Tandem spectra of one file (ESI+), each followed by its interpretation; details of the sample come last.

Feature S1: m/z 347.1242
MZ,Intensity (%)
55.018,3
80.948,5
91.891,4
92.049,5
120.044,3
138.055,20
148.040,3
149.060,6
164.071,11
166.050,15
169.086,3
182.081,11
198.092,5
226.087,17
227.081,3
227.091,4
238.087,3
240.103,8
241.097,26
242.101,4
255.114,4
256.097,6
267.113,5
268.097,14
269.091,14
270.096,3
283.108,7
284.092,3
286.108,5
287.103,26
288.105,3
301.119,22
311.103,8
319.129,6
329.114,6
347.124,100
C17H19N2O6+; most likely C17H18N2O6 as [M+H]+. No structure assigned. RT = 147 s

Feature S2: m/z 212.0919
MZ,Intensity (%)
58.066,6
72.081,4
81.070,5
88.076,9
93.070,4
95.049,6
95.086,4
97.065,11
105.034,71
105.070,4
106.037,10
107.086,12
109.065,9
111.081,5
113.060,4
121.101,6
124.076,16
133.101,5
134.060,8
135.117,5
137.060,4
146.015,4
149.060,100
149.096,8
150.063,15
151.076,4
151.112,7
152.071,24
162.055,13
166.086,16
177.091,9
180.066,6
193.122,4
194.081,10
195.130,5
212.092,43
The ion is C10H14NO4+. RT = 152 s

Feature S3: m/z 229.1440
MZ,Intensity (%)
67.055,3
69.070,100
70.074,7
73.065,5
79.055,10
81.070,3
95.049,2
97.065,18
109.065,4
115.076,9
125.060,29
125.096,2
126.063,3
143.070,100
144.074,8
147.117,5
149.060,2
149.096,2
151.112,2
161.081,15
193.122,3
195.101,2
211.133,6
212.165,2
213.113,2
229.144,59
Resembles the [M+H]+ spectrum of pimelic acid (O=C(O)CCCCCC(=O)O, m/z 161.0808); the precursor differs by +C5H8. 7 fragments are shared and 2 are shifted. Ion C12H21O4+, neutral C12H20O4. The link is tentative. RT = 189 s

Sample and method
Source: Mus musculus
Instrument: Q Exactive
Material: serum
Method: C18 positive mode DDA Q Exactive
Data set: Maternal Infant Mouse Antibiotics
Accession: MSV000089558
